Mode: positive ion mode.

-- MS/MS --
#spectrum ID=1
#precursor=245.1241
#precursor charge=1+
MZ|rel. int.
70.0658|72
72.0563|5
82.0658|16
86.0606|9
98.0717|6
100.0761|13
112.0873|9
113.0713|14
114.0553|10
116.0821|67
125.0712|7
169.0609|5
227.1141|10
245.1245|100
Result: Ion formula C9H17N4O4+; adduct and structure open. It comes off at 75 s.
Peak assignments: 245.1245 = C9H17N4O4+ (precursor) | 227.1141 = C9H15N4O3+ | 169.0609 = C7H9N2O3+ | 125.0712 = C6H9N2O+ | 116.0821 = C4H10N3O+ | 114.0553 = C5H8NO2+ | 113.0713 = C5H9N2O+ | 112.0873 = C5H10N3+ | 100.0761 = C5H10NO+ | 98.0717 = C4H8N3+ | 86.0606 = C4H8NO+ | 82.0658 = C5H8N+ | 70.0658 = C4H8N+

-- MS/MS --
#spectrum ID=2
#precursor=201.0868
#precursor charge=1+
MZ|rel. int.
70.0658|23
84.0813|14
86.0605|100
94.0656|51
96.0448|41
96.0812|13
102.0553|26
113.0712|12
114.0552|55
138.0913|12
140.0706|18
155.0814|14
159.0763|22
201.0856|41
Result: Ion formula C8H13N2O4+; adduct and structure open. It comes off at 76 s.
Peak assignments: 201.0856 = C8H13N2O4+ (precursor) | 159.0763 = C6H11N2O3+ | 155.0814 = C7H11N2O2+ | 140.0706 = C7H10NO2+ | 114.0552 = C5H8NO2+ | 113.0712 = C5H9N2O+ | 102.0553 = C4H8NO2+ | 96.0812 = C6H10N+ | 96.0448 = C5H6NO+ | 94.0656 = C6H8N+ | 86.0605 = C4H8NO+ | 84.0813 = C5H10N+ | 70.0658 = C4H8N+
Possible structures for C8H12N2O4 [M+H]+ (probability): NC(CC1CN2C(=O)CC2O1)C(=O)O: 16% | something else: 84%

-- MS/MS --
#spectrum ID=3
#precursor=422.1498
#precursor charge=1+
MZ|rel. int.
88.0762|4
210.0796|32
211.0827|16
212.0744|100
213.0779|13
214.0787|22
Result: Not annotated. It comes off at 78 s.

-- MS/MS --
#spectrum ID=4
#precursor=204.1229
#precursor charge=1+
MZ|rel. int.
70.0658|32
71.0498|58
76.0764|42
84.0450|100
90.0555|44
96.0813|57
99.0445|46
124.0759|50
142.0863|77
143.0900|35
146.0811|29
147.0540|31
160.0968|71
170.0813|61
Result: Ion formula C9H18NO4+; adduct and structure open. Likely class: Carboxylic acids and derivatives. It comes off at 79 s.
Peak assignments: 170.0813 = C8H12NO3+ | 160.0968 = C7H14NO3+ | 146.0811 = C6H12NO3+ | 142.0863 = C7H12NO2+ | 124.0759 = C7H10NO+ | 99.0445 = C5H7O2+ | 96.0813 = C6H10N+ | 90.0555 = C3H8NO2+ | 84.0450 = C4H6NO+ | 76.0764 = C3H10NO+ | 71.0498 = C4H7O+ | 70.0658 = C4H8N+

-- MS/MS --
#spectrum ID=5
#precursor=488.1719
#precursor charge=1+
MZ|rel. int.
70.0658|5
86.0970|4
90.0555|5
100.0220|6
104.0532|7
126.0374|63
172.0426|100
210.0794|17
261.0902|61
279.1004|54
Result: Unknown. It comes off at 79 s.

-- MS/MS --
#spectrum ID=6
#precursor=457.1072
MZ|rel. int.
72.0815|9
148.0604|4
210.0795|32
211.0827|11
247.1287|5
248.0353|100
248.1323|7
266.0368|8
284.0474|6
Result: Unknown. It comes off at 84 s.

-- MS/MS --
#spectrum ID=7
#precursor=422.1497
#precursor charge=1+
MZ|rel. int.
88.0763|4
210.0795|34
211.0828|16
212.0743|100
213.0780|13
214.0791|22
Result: No annotation. It comes off at 85 s.

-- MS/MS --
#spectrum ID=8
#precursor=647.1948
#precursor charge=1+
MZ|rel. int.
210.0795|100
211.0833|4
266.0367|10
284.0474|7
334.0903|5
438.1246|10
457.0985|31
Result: Not annotated. It comes off at 85 s.

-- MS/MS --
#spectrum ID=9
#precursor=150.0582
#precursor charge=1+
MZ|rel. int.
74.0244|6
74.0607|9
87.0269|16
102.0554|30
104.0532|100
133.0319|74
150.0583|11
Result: Level 2: Methionine | C5H11NO2S | [M+H]+ | CSCCC(N)C(=O)O. It comes off at 87 s.
Peak assignments: 150.0583 = C5H12NO2S+ (precursor) | 133.0319 = C5H9O2S+ | 104.0532 = C4H10NS+ | 102.0554 = C4H8NO2+ | 87.0269 = C4H7S+ | 74.0607 = C3H8NO+ | 74.0244 = C2H4NO2+

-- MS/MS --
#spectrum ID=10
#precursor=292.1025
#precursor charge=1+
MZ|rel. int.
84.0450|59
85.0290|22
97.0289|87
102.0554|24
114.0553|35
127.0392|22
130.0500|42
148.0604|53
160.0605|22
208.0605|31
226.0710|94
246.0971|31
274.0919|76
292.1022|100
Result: Ion formula C11H18NO8+; adduct and structure open. It comes off at 88 s.
Peak assignments: 292.1022 = C11H18NO8+ (precursor) | 274.0919 = C11H16NO7+ | 246.0971 = C10H16NO6+ | 226.0710 = C10H12NO5+ | 208.0605 = C10H10NO4+ | 160.0605 = C6H10NO4+ | 148.0604 = C5H10NO4+ | 130.0500 = C5H8NO3+ | 127.0392 = C6H7O3+ | 114.0553 = C5H8NO2+ | 102.0554 = C4H8NO2+ | 97.0289 = C5H5O2+ | 85.0290 = C4H5O2+ | 84.0450 = C4H6NO+

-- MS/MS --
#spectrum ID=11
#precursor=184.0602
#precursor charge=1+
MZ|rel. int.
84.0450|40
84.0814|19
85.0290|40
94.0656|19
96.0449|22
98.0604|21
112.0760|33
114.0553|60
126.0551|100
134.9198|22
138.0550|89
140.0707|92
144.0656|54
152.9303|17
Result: Ion formula C8H10NO4+; adduct and structure open. It comes off at 90 s.
Peak assignments: 140.0707 = C7H10NO2+ | 138.0550 = C7H8NO2+ | 126.0551 = C6H8NO2+ | 114.0553 = C5H8NO2+ | 112.0760 = C6H10NO+ | 98.0604 = C5H8NO+ | 96.0449 = C5H6NO+ | 94.0656 = C6H8N+ | 85.0290 = C4H5O2+ | 84.0814 = C5H10N+ | 84.0450 = C4H6NO+

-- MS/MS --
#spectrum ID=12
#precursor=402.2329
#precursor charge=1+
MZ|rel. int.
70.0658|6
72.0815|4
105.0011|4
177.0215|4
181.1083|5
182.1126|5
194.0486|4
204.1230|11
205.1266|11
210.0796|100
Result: Unknown. It comes off at 94 s.

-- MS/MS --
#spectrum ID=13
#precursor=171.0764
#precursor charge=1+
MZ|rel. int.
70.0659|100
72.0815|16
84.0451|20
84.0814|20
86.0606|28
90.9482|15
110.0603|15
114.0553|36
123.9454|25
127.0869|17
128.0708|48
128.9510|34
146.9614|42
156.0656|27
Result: Ion formula C7H11N2O3+; adduct and structure open. It comes off at 94 s.
Peak assignments: 128.0708 = C6H10NO2+ | 127.0869 = C6H11N2O+ | 114.0553 = C5H8NO2+ | 110.0603 = C6H8NO+ | 86.0606 = C4H8NO+ | 84.0814 = C5H10N+ | 84.0451 = C4H6NO+ | 72.0815 = C4H10N+ | 70.0659 = C4H8N+

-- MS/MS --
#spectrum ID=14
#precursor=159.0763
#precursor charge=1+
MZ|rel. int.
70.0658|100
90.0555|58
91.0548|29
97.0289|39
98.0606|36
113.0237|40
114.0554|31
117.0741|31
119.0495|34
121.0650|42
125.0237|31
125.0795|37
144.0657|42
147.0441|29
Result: Ion formula C6H11N2O3+; adduct and structure open. It comes off at 95 s.
Peak assignments: 114.0554 = C5H8NO2+ | 113.0237 = C5H5O3+ | 98.0606 = C5H8NO+ | 97.0289 = C5H5O2+ | 90.0555 = C3H8NO2+ | 70.0658 = C4H8N+

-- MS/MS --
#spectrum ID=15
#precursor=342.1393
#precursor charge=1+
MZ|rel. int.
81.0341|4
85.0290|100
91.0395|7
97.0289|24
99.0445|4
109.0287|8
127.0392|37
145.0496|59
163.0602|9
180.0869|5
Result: Ion C12H24NO10+, likely [M+NH4]+ of C12H20O10; structure open. It comes off at 97 s.
Peak assignments: 180.0869 = C6H14NO5+ | 163.0602 = C6H11O5+ | 145.0496 = C6H9O4+ | 127.0392 = C6H7O3+ | 109.0287 = C6H5O2+ | 99.0445 = C5H7O2+ | 97.0289 = C5H5O2+ | 91.0395 = C3H7O3+ | 85.0290 = C4H5O2+ | 81.0341 = C5H5O+
Possible structures for C12H20O10 [M+NH4]+ (probability): bis-fructose 2',1:2,1'-dianhydride, OCC1OC2(COC3(CO2)OC(CO)C(O)C3O)C(O)C1O: 11% | OCC1OC(O)C(O)C(O)C1OC1OC2COC(C2O)C1O: 10% | OCC1OC2OCC3(OCC(O)C(O)C3O)OC2C(O)C1O: 10% | OCC1OC2OC3C(OC(CO)C(O)C3O)OC2C(O)C1O: 10% | OCC1OC2OCC3(OC(CO)C(O)C3O)OC2C(O)C1O: 9% | something else: 50%

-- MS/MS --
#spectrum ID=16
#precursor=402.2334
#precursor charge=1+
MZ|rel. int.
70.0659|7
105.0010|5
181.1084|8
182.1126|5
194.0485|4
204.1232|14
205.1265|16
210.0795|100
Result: No annotation. It comes off at 98 s.

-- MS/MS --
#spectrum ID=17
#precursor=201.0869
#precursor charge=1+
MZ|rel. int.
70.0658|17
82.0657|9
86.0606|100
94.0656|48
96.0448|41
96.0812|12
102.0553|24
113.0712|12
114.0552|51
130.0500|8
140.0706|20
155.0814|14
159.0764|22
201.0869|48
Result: Ion formula C8H13N2O4+; adduct and structure open. It comes off at 100 s.
Peak assignments: 201.0869 = C8H13N2O4+ (precursor) | 159.0764 = C6H11N2O3+ | 155.0814 = C7H11N2O2+ | 140.0706 = C7H10NO2+ | 130.0500 = C5H8NO3+ | 114.0552 = C5H8NO2+ | 113.0712 = C5H9N2O+ | 102.0553 = C4H8NO2+ | 96.0812 = C6H10N+ | 96.0448 = C5H6NO+ | 94.0656 = C6H8N+ | 86.0606 = C4H8NO+ | 82.0657 = C5H8N+ | 70.0658 = C4H8N+
Possible structures for C8H12N2O4 [M+H]+ (probability): NC(CC1CN2C(=O)CC2O1)C(=O)O: 16% | something else: 84%

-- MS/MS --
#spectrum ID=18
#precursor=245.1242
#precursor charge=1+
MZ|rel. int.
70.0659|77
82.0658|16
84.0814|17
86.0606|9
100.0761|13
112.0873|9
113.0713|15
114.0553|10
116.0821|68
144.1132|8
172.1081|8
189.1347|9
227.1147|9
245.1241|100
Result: Ion formula C9H17N4O4+; adduct and structure open. It comes off at 100 s.
Peak assignments: 245.1241 = C9H17N4O4+ (precursor) | 227.1147 = C9H15N4O3+ | 189.1347 = C7H17N4O2+ | 172.1081 = C7H14N3O2+ | 144.1132 = C6H14N3O+ | 116.0821 = C4H10N3O+ | 114.0553 = C5H8NO2+ | 113.0713 = C5H9N2O+ | 112.0873 = C5H10N3+ | 100.0761 = C5H10NO+ | 86.0606 = C4H8NO+ | 84.0814 = C5H10N+ | 82.0658 = C5H8N+ | 70.0659 = C4H8N+
Possible structures for C9H16N4O4 [M+H]+ (probability): N=C(N)NCCC(O)C(C(=O)O)N1CCC1=O: 11% | something else: 89%

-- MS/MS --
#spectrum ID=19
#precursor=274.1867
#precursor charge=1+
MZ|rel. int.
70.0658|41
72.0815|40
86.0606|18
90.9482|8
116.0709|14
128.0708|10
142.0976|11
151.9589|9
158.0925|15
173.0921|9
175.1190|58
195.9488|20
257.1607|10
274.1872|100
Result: Ion C11H24N5O3+, likely [M+H]+ of C11H23N5O3; structure open. It comes off at 101 s.
Peak assignments: 274.1872 = C11H24N5O3+ (precursor) | 257.1607 = C11H21N4O3+ | 175.1190 = C6H15N4O2+ | 173.0921 = C7H13N2O3+ | 158.0925 = C6H12N3O2+ | 142.0976 = C6H12N3O+ | 128.0708 = C6H10NO2+ | 116.0709 = C5H10NO2+ | 86.0606 = C4H8NO+ | 72.0815 = C4H10N+ | 70.0658 = C4H8N+

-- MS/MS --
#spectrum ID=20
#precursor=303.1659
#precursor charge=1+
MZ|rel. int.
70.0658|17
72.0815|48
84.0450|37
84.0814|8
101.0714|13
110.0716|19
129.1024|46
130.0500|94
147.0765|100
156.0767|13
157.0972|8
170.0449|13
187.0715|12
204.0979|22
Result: Ion C12H23N4O5+, likely [M+H]+ of C12H22N4O5; structure open. Likely class: Polypeptides. It comes off at 103 s.
Peak assignments: 204.0979 = C7H14N3O4+ | 187.0715 = C7H11N2O4+ | 170.0449 = C7H8NO4+ | 157.0972 = C7H13N2O2+ | 156.0767 = C6H10N3O2+ | 147.0765 = C5H11N2O3+ | 130.0500 = C5H8NO3+ | 129.1024 = C6H13N2O+ | 110.0716 = C5H8N3+ | 101.0714 = C4H9N2O+ | 84.0814 = C5H10N+ | 84.0450 = C4H6NO+ | 72.0815 = C4H10N+ | 70.0658 = C4H8N+
Possible structures for C12H22N4O5 [M+H]+ (probability): Gly-Val-Gln, CC(C)C(NC(=O)CN)C(=O)NC(CCC(N)=O)C(=O)O: 41% | something else: 59%

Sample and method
Sample origin: Streptomyces clavuligerus
MS platform: Q Exactive
Sample metadata: genotype: nocE overexpression; extract: methanol
Dataset: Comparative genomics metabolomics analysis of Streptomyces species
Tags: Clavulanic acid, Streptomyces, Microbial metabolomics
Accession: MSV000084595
